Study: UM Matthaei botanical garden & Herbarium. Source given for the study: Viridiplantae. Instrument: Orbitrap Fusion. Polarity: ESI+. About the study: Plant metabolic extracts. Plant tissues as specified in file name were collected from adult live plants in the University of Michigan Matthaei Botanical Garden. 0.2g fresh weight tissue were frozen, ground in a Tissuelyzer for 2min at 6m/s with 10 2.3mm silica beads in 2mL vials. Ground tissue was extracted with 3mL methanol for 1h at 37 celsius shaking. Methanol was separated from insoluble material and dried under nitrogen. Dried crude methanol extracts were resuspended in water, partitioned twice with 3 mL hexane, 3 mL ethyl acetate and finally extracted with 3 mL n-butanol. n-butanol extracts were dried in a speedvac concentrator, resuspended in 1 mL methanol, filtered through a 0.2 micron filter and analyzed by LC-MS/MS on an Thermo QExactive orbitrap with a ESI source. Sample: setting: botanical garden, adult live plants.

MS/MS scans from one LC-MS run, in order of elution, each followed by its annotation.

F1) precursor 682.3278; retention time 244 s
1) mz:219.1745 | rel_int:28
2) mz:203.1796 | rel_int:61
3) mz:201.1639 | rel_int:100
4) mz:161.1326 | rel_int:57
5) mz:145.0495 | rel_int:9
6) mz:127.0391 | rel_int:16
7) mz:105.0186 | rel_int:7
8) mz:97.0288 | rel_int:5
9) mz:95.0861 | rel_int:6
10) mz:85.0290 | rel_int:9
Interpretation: C30H52NO16+; most likely C30H48O16 as [M+NH4]+. No structure assigned.
Annotated peaks: 219.1745: C15H23O+; 203.1796: C15H23+; 201.1639: C15H21+; 161.1326: C12H17+; 145.0495: C6H9O4+; 127.0391: C6H7O3+; 105.0186: C3H5O4+; 97.0288: C5H5O2+; 95.0861: C7H11+; 85.0290: C4H5O2+

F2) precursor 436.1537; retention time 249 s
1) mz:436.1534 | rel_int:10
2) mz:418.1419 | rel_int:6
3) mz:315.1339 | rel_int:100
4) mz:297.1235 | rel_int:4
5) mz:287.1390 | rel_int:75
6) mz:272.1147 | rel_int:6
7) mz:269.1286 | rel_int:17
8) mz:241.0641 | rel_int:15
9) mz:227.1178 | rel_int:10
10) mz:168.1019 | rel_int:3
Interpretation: Tentative composition C20H26N3O6S+.
Annotated peaks: 436.1534: C20H26N3O6S+ precursor; 315.1339: C17H19N2O4+; 297.1235: C17H17N2O3+; 287.1390: C16H19N2O3+; 269.1286: C16H17N2O2+; 227.1178: C14H15N2O+

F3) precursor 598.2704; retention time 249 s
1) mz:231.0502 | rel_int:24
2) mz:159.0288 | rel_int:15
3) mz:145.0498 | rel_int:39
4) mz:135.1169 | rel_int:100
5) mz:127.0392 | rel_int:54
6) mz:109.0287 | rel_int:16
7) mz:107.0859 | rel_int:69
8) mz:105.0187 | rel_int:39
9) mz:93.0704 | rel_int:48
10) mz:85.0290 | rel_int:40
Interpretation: C25H44NO15+; most likely C25H40O15 as [M+NH4]+. No structure assigned.
Annotated peaks: 231.0502: C9H11O7+; 159.0288: C6H7O5+; 145.0498: C6H9O4+; 135.1169: C10H15+; 127.0392: C6H7O3+; 109.0287: C6H5O2+; 107.0859: C8H11+; 105.0187: C3H5O4+; 93.0704: C7H9+; 85.0290: C4H5O2+

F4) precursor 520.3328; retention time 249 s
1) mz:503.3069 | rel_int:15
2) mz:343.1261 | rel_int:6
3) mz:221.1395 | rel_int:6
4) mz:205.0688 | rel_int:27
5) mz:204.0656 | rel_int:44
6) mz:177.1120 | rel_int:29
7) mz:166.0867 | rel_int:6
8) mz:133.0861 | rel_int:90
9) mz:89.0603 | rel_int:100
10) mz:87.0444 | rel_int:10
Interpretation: The ion is C22H50NO12+.
Annotated peaks: 503.3069: C22H47O12+ (NH3 lost); 221.1395: C10H21O5+; 204.0656: C11H10NO3+; 177.1120: C8H17O4+; 166.0867: C9H12NO2+; 133.0861: C6H13O3+; 89.0603: C4H9O2+; 87.0444: C4H7O2+

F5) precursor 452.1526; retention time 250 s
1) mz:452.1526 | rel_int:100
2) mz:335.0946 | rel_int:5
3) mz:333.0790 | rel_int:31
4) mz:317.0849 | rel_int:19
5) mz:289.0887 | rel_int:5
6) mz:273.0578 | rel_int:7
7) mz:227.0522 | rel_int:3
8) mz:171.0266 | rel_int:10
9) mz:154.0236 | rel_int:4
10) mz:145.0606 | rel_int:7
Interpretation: C19H27NNaO10+; most likely C19H27NO10 as [M+Na]+. No structure assigned.
Annotated peaks: 452.1526: C19H27NNaO10+ precursor; 335.0946: C11H20NaO10+; 333.0790: C11H18NaO10+; 317.0849: C11H18NaO9+; 289.0887: C10H18NaO8+; 273.0578: C9H14NaO8+; 227.0522: C8H12NaO6+; 171.0266: C5H8NaO5+

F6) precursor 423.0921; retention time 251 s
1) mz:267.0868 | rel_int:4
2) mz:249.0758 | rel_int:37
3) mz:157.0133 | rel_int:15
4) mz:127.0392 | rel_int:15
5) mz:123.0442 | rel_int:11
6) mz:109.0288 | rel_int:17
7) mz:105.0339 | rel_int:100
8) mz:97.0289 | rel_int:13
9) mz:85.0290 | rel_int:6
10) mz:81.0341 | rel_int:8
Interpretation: C19H19O11+; most likely C19H18O11 as [M+H]+. No structure assigned.
Annotated peaks: 267.0868: C13H15O6+; 249.0758: C13H13O5+; 157.0133: C6H5O5+; 127.0392: C6H7O3+; 123.0442: C7H7O2+; 109.0288: C6H5O2+; 105.0339: C7H5O+; 97.0289: C5H5O2+; 85.0290: C4H5O2+; 81.0341: C5H5O+
Structure candidates for C19H18O11 [M+H]+, most likely first: O=C(OCC1OC(Oc2c(C(=O)O)occc2=O)C(O)C(O)C1O)c1ccccc1 (in silico) 20%; not listed 80%

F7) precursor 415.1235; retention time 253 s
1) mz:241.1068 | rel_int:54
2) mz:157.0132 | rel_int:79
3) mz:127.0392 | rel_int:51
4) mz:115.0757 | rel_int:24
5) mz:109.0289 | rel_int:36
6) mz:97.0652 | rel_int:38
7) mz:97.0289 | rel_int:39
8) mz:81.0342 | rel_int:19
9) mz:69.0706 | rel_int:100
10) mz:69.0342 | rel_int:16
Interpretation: The ion is C18H23O11+.
Annotated peaks: 241.1068: C12H17O5+; 157.0132: C6H5O5+; 127.0392: C6H7O3+; 115.0757: C6H11O2+; 109.0289: C6H5O2+; 97.0652: C6H9O+; 97.0289: C5H5O2+; 81.0342: C5H5O+; 69.0706: C5H9+; 69.0342: C4H5O+

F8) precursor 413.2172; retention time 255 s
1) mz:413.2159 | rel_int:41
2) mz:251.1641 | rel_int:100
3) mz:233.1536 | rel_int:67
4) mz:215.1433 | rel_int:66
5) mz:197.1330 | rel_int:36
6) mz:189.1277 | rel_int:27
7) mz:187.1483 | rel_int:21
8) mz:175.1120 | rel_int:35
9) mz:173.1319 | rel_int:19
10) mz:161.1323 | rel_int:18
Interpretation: C21H33O8+; most likely C21H32O8 as [M+H]+. No structure assigned. Class: Prenol lipids.
Annotated peaks: 413.2159: C21H33O8+ precursor; 251.1641: C15H23O3+; 233.1536: C15H21O2+; 215.1433: C15H19O+; 197.1330: C15H17+; 189.1277: C13H17O+; 187.1483: C14H19+; 175.1120: C12H15O+; 173.1319: C13H17+; 161.1323: C12H17+

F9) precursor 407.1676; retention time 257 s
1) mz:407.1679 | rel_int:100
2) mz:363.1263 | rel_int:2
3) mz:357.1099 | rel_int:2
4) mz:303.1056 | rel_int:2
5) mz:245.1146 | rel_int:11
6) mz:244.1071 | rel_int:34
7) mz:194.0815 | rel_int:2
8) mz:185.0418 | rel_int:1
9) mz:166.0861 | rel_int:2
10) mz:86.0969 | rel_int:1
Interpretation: C19H28NaO8+; most likely C19H28O8 as [M+Na]+. No structure assigned.
Annotated peaks: 407.1679: C19H28NaO8+ precursor; 303.1056: C11H20NaO8+; 245.1146: C13H18NaO3+; 244.1071: C13H17NaO3+•

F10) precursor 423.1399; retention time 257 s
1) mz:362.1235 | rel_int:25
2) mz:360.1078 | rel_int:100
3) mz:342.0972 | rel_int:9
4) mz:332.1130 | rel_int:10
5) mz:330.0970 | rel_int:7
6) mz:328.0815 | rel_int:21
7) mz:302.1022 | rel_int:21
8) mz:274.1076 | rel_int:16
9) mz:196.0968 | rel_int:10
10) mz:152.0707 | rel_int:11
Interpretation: Tentative composition C19H23N2O9+.
Annotated peaks: 362.1235: C18H20NO7+ (CH3NO2 lost); 360.1078: C18H18NO7+ (CH5NO2 lost); 342.0972: C18H16NO6+ (CH7NO3 lost); 332.1130: C17H18NO6+ (C2H5NO3 lost); 330.0970: C17H16NO6+ (C2H7NO3 lost); 328.0815: C17H14NO6+ (C2H9NO3 lost); 302.1022: C16H16NO5+; 274.1076: C15H16NO4+; 196.0968: C10H14NO3+; 152.0707: C8H10NO2+

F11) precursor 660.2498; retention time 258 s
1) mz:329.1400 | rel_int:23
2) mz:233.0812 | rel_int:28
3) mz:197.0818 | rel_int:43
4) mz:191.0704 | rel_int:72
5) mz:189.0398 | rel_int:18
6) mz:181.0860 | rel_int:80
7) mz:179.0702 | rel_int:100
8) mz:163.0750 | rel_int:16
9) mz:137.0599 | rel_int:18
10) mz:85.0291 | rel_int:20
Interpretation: C29H42NO16+; most likely C29H38O16 as [M+NH4]+. No structure assigned.
Annotated peaks: 233.0812: C13H13O4+; 197.0818: C10H13O4+; 191.0704: C11H11O3+; 189.0398: C7H9O6+; 181.0860: C10H13O3+; 179.0702: C10H11O3+; 163.0750: C10H11O2+; 137.0599: C8H9O2+; 85.0291: C4H5O2+

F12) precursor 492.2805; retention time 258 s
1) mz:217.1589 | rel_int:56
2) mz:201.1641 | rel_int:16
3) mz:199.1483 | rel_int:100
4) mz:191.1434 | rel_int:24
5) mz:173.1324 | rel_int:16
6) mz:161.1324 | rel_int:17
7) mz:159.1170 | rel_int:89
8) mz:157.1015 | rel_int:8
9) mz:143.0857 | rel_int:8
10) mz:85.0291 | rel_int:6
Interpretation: C23H42NO10+; most likely C23H38O10 as [M+NH4]+. No structure assigned.
Annotated peaks: 217.1589: C15H21O+; 201.1641: C15H21+; 199.1483: C15H19+; 191.1434: C13H19O+; 173.1324: C13H17+; 161.1324: C12H17+; 159.1170: C12H15+; 157.1015: C12H13+; 143.0857: C11H11+; 85.0291: C4H5O2+

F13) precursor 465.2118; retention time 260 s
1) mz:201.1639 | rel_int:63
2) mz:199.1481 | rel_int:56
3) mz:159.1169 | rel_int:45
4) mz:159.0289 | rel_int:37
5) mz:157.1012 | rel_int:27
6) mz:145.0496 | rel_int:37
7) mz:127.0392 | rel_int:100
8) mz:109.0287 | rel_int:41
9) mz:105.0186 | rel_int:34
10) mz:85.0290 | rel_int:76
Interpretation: The ion is C24H33O9+. Class: Prenol lipids.
Annotated peaks: 201.1639: C15H21+; 199.1481: C15H19+; 159.1169: C12H15+; 159.0289: C6H7O5+; 157.1012: C12H13+; 145.0496: C6H9O4+; 127.0392: C6H7O3+; 109.0287: C6H5O2+; 105.0186: C3H5O4+; 85.0290: C4H5O2+

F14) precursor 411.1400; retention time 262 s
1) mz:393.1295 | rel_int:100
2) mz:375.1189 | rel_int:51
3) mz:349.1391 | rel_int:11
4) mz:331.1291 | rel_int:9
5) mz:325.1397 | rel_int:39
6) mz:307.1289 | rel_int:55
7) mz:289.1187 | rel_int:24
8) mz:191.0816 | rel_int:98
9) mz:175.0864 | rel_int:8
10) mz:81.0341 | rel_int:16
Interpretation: C18H23N2O9+; most likely C18H22N2O9 as [M+H]+. No structure assigned.
Annotated peaks: 393.1295: C18H21N2O8+ (H2O lost); 375.1189: C18H19N2O7+ (2 H2O lost); 349.1391: C17H21N2O6+ (CH2O3 lost); 331.1291: C17H19N2O5+ (CH4O4 lost); 325.1397: C15H21N2O6+ (C3H2O3 lost); 307.1289: C15H19N2O5+; 289.1187: C15H17N2O4+; 191.0816: C10H11N2O2+; 175.0864: C10H11N2O+; 81.0341: C5H5O+
Structure candidates for C18H22N2O9 [M+H]+, most likely first: Cc1cc2[nH]c(=O)c(=O)n(CC(O)C(O)C(O)COC(=O)CC(=O)O)c2cc1C (in silico) 19%; not listed 81%

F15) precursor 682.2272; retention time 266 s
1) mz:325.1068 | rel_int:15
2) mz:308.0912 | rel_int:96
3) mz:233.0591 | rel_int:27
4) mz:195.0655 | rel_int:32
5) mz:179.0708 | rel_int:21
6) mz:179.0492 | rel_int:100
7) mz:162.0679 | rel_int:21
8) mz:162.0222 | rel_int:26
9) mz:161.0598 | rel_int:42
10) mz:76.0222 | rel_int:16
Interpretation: The ion is C30H40N3O13S+. Class: Carboxylic acids and derivatives.
Annotated peaks: 195.0655: C10H11O4+; 179.0708: C10H11O3+; 162.0679: C10H10O2+•; 162.0222: C5H8NO3S+; 161.0598: C10H9O2+; 76.0222: C2H6NS+

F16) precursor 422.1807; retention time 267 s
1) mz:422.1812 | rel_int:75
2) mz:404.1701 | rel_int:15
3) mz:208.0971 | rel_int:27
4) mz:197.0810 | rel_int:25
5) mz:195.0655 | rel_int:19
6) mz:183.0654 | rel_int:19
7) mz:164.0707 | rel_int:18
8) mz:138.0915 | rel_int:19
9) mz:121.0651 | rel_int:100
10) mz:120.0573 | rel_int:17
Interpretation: The ion is C21H28NO8+. Class: Phenols.
Annotated peaks: 422.1812: C21H28NO8+ precursor; 404.1701: C21H26NO7+ (H2O lost); 208.0971: C11H14NO3+; 197.0810: C10H13O4+; 195.0655: C10H11O4+; 183.0654: C9H11O4+; 164.0707: C9H10NO2+; 138.0915: C8H12NO+; 121.0651: C8H9O+; 120.0573: C8H8O+•

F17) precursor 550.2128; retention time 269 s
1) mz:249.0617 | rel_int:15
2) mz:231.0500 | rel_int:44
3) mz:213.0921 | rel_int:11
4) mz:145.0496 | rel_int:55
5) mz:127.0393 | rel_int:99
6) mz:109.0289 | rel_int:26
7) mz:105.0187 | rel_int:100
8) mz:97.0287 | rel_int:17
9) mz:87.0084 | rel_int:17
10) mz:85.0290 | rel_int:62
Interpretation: C23H36NO14+; most likely C23H32O14 as [M+NH4]+. No structure assigned. Class: Organooxygen compounds.
Annotated peaks: 249.0617: C9H13O8+; 231.0500: C9H11O7+; 213.0921: C14H13O2+; 145.0496: C6H9O4+; 127.0393: C6H7O3+; 109.0289: C6H5O2+; 105.0187: C3H5O4+; 97.0287: C5H5O2+; 87.0084: C3H3O3+; 85.0290: C4H5O2+

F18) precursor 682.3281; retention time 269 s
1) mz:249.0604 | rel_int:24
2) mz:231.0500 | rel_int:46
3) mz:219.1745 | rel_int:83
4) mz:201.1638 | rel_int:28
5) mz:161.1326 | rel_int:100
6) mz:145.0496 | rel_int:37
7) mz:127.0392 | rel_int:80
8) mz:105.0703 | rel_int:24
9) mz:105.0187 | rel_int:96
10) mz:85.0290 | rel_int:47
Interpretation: C30H52NO16+; most likely C30H48O16 as [M+NH4]+. No structure assigned.
Annotated peaks: 249.0604: C9H13O8+; 231.0500: C9H11O7+; 219.1745: C15H23O+; 201.1638: C15H21+; 161.1326: C12H17+; 145.0496: C6H9O4+; 127.0392: C6H7O3+; 105.0703: C8H9+; 105.0187: C3H5O4+; 85.0290: C4H5O2+

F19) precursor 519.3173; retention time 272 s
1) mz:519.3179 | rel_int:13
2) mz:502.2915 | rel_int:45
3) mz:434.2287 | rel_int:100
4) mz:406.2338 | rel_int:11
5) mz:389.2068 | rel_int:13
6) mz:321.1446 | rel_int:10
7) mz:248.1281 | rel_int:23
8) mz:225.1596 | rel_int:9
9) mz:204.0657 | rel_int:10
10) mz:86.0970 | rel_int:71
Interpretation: The ion is C27H43N4O6+.
Annotated peaks: 519.3179: C27H43N4O6+ precursor; 502.2915: C27H40N3O6+ (NH3 lost); 434.2287: C22H32N3O6+ (C5H11N lost); 406.2338: C21H32N3O5+; 389.2068: C21H29N2O5+; 321.1446: C16H21N2O5+; 248.1281: C14H18NO3+; 225.1596: C12H21N2O2+; 204.0657: C11H10NO3+; 86.0970: C5H12N+

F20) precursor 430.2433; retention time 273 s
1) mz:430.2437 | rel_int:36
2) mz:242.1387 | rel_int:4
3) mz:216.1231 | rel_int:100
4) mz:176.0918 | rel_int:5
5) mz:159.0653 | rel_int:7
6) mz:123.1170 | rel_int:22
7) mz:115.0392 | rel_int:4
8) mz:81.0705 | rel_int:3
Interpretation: The ion is C21H36NO8+.
Annotated peaks: 430.2437: C21H36NO8+ precursor; 216.1231: C10H18NO4+; 176.0918: C7H14NO4+; 159.0653: C7H11O4+; 123.1170: C9H15+; 115.0392: C5H7O3+

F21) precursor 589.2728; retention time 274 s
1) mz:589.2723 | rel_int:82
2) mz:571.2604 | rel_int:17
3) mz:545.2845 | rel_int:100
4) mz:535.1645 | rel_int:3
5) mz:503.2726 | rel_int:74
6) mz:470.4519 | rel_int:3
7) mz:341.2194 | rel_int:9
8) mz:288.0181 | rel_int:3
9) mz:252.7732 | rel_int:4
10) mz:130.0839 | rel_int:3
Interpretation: Best formula C26H35F2N10O2P as [M+H]+; not identified further.

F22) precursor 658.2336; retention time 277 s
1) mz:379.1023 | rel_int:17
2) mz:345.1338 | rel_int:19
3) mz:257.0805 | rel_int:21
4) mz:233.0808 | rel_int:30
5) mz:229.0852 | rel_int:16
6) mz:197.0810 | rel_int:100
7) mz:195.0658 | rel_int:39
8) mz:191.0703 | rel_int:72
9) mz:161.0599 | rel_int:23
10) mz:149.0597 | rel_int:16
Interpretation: The ion is C29H40NO16+.
Annotated peaks: 379.1023: C18H19O9+; 345.1338: C19H21O6+; 257.0805: C15H13O4+; 233.0808: C13H13O4+; 229.0852: C14H13O3+; 197.0810: C10H13O4+; 195.0658: C10H11O4+; 191.0703: C11H11O3+; 161.0599: C10H9O2+; 149.0597: C9H9O2+

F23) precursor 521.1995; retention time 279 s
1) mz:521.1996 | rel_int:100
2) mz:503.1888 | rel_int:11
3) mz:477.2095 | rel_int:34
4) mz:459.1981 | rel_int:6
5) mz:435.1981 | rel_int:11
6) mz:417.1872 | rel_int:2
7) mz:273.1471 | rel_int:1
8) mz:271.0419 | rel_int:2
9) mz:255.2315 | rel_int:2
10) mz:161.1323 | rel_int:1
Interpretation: C24H34NaO11+; most likely C24H34O11 as [M+Na]+. No structure assigned.
Annotated peaks: 521.1996: C24H34NaO11+ precursor; 503.1888: C24H32NaO10+ (H2O lost); 477.2095: C23H34NaO9+ (CO2 lost); 459.1981: C23H32NaO8+ (CH2O3 lost); 435.1981: C21H32NaO8+ (C3H2O3 lost); 417.1872: C21H30NaO7+; 273.1471: C15H22NaO3+; 271.0419: C9H12NaO8+; 255.2315: C16H31O2+

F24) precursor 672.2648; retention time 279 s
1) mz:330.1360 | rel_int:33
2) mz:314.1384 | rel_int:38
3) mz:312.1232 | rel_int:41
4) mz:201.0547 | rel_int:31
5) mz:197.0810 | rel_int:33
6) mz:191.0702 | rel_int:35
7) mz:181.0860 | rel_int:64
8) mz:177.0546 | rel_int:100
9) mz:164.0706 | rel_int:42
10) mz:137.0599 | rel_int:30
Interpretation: C34H42NO13+; most likely C34H41NO13 as [M+H]+. No structure assigned.
Annotated peaks: 314.1384: C18H20NO4+; 312.1232: C18H18NO4+; 201.0547: C12H9O3+; 197.0810: C10H13O4+; 191.0702: C11H11O3+; 181.0860: C10H13O3+; 177.0546: C10H9O3+; 164.0706: C9H10NO2+; 137.0599: C8H9O2+

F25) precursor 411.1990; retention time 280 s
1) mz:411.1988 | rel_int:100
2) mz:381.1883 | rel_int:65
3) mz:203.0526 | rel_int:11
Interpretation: C19H32NaO8+; most likely C19H32O8 as [M+Na]+. No structure assigned.
Annotated peaks: 411.1988: C19H32NaO8+ precursor; 381.1883: C18H30NaO7+ (CH2O lost); 203.0526: C6H12NaO6+

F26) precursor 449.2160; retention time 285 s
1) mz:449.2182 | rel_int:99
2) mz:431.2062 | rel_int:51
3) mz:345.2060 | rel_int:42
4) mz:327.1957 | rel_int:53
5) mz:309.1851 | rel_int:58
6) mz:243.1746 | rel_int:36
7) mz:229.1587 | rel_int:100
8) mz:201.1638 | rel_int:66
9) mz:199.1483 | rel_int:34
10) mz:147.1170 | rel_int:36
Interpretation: Tentative composition C24H33O8+.
Annotated peaks: 449.2182: C24H33O8+ precursor; 431.2062: C24H31O7+ (H2O lost); 345.2060: C21H29O4+; 327.1957: C21H27O3+; 309.1851: C21H25O2+; 243.1746: C17H23O+; 229.1587: C16H21O+; 201.1638: C15H21+; 199.1483: C15H19+; 147.1170: C11H15+

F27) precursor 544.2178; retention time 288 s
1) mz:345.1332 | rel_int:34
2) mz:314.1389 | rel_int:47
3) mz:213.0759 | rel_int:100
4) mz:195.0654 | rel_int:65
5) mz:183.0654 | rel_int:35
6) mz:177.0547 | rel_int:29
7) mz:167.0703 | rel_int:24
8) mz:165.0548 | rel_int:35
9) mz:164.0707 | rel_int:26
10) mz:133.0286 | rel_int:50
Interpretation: Tentative composition C28H34NO10+.
Annotated peaks: 345.1332: C19H21O6+; 314.1389: C18H20NO4+; 213.0759: C10H13O5+; 195.0654: C10H11O4+; 183.0654: C9H11O4+; 177.0547: C10H9O3+; 167.0703: C9H11O3+; 165.0548: C9H9O3+; 164.0707: C9H10NO2+; 133.0286: C8H5O2+

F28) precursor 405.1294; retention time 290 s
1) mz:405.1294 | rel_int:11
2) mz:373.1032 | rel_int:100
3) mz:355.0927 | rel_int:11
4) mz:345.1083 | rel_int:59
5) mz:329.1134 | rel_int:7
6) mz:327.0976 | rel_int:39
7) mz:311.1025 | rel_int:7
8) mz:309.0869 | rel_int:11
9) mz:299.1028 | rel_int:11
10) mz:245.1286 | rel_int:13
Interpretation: C19H21N2O8+; most likely C19H20N2O8 as [M+H]+. No structure assigned.
Annotated peaks: 405.1294: C19H21N2O8+ precursor; 373.1032: C18H17N2O7+ (CH4O lost); 355.0927: C18H15N2O6+ (CH6O2 lost); 345.1083: C17H17N2O6+ (C2H4O2 lost); 329.1134: C17H17N2O5+ (C2H4O3 lost); 327.0976: C17H15N2O5+ (C2H6O3 lost); 311.1025: C17H15N2O4+ (C2H6O4 lost); 309.0869: C17H13N2O4+ (C2H8O4 lost); 299.1028: C16H15N2O4+; 245.1286: C14H17N2O2+

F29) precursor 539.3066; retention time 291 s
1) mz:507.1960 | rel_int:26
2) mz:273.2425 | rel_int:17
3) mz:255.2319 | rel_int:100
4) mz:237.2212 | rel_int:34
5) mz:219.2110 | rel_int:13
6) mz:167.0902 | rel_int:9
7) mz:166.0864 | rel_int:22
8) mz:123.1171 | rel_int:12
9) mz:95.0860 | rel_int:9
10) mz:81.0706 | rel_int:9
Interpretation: C25H47O12+; most likely C25H46O12 as [M+H]+. No structure assigned.
Annotated peaks: 273.2425: C16H33O3+; 255.2319: C16H31O2+; 237.2212: C16H29O+; 219.2110: C16H27+; 123.1171: C9H15+; 95.0860: C7H11+; 81.0706: C6H9+

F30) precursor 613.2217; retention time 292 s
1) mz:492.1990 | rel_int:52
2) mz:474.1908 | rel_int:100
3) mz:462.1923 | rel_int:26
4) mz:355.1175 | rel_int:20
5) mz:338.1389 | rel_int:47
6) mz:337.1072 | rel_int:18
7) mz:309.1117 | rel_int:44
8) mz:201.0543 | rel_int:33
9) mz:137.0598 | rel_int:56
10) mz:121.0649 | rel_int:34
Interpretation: C31H37N2O9S+; most likely C31H36N2O9S as [M+H]+. No structure assigned.
Annotated peaks: 474.1908: C28H28NO6+; 462.1923: C27H28NO6+; 338.1389: C20H20NO4+; 137.0598: C8H9O2+; 121.0649: C8H9O+

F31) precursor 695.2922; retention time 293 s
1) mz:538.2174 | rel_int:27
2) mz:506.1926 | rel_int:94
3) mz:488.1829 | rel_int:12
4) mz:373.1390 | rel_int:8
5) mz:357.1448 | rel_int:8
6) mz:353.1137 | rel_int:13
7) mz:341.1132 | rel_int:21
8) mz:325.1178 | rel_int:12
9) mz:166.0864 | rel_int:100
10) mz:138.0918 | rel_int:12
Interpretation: C35H43N4O11+; most likely C35H42N4O11 as [M+H]+. No structure assigned.
Annotated peaks: 538.2174: C28H32N3O8+; 506.1926: C27H28N3O7+; 488.1829: C27H26N3O6+; 373.1390: C19H21N2O6+; 357.1448: C19H21N2O5+; 353.1137: C19H17N2O5+; 341.1132: C18H17N2O5+; 325.1178: C18H17N2O4+; 166.0864: C9H12NO2+; 138.0918: C8H12NO+

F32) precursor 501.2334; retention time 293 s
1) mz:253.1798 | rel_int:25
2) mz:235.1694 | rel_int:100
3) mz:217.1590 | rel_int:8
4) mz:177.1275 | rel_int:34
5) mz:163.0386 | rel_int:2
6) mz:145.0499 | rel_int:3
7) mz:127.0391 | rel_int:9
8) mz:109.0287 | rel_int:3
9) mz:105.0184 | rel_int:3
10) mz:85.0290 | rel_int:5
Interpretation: The ion is C24H37O11+.
Annotated peaks: 253.1798: C15H25O3+; 235.1694: C15H23O2+; 217.1590: C15H21O+; 177.1275: C12H17O+; 127.0391: C6H7O3+; 85.0290: C4H5O2+

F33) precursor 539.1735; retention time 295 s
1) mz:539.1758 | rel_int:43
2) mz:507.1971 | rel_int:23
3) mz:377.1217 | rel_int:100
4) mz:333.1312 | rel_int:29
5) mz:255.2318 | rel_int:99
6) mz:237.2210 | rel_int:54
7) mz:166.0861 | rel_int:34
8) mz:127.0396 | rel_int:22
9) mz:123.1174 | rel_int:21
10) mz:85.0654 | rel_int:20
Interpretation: C23H32NaO13+; most likely C23H32O13 as [M+Na]+. No structure assigned.
Annotated peaks: 539.1758: C23H32NaO13+ precursor; 377.1217: C17H22NaO8+; 333.1312: C16H22NaO6+; 237.2210: C16H29O+; 127.0396: C6H7O3+; 123.1174: C9H15+; 85.0654: C5H9O+

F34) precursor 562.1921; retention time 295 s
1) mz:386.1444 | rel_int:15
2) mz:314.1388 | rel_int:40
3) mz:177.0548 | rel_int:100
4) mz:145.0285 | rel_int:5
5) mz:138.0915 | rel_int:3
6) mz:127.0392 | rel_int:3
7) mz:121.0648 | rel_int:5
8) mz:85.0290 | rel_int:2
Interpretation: The ion is C27H32NO12+.
Annotated peaks: 386.1444: C17H24NO9+; 314.1388: C18H20NO4+; 177.0548: C10H9O3+; 145.0285: C9H5O2+; 121.0648: C8H9O+

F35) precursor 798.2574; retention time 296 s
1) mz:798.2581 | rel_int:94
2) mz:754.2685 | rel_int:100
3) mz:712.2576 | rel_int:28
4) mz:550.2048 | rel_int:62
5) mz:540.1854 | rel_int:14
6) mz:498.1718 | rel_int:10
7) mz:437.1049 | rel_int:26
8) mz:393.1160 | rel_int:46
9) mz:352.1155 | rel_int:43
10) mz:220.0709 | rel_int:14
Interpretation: C37H45NNaO17+; most likely C37H45NO17 as [M+Na]+. No structure assigned.
Annotated peaks: 798.2581: C37H45NNaO17+ precursor; 754.2685: C36H45NNaO15+ (CO2 lost); 712.2576: C34H43NNaO14+ (C3H2O3 lost); 550.2048: C28H33NNaO9+; 437.1049: C18H22NaO11+; 393.1160: C17H22NaO9+; 352.1155: C18H19NNaO5+; 220.0709: C10H13NaO4+•

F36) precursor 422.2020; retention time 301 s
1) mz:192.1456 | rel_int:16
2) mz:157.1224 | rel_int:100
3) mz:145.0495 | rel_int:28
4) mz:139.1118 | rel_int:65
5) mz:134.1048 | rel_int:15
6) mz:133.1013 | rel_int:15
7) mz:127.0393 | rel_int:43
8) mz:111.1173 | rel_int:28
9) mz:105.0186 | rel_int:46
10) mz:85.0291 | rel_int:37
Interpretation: C18H32NO10+; most likely C18H28O10 as [M+NH4]+. No structure assigned.
Annotated peaks: 157.1224: C9H17O2+; 145.0495: C6H9O4+; 139.1118: C9H15O+; 133.1013: C10H13+; 127.0393: C6H7O3+; 111.1173: C8H15+; 105.0186: C3H5O4+; 85.0291: C4H5O2+

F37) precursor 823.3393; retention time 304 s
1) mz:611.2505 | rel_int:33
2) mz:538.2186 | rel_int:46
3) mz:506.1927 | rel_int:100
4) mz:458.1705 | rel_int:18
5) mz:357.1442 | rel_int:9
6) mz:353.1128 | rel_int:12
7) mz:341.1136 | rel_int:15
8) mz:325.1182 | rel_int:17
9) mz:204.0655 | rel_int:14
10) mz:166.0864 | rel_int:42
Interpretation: C41H51N4O14+; most likely C41H50N4O14 as [M+H]+. No structure assigned.
Annotated peaks: 538.2186: C28H32N3O8+; 506.1927: C27H28N3O7+; 458.1705: C26H24N3O5+; 357.1442: C19H21N2O5+; 353.1128: C19H17N2O5+; 341.1136: C18H17N2O5+; 325.1182: C18H17N2O4+; 204.0655: C11H10NO3+; 166.0864: C9H12NO2+

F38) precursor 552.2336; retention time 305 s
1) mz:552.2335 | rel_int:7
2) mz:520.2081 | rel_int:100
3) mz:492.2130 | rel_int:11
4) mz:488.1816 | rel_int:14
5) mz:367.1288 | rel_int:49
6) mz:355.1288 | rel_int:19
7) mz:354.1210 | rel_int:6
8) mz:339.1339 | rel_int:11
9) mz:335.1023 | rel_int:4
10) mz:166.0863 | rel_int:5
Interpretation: C29H34N3O8+; most likely C29H33N3O8 as [M+H]+. No structure assigned.
Annotated peaks: 552.2335: C29H34N3O8+ precursor; 520.2081: C28H30N3O7+ (CH4O lost); 492.2130: C27H30N3O6+ (C2H4O2 lost); 488.1816: C27H26N3O6+ (C2H8O2 lost); 367.1288: C20H19N2O5+; 355.1288: C19H19N2O5+; 339.1339: C19H19N2O4+; 166.0863: C9H12NO2+
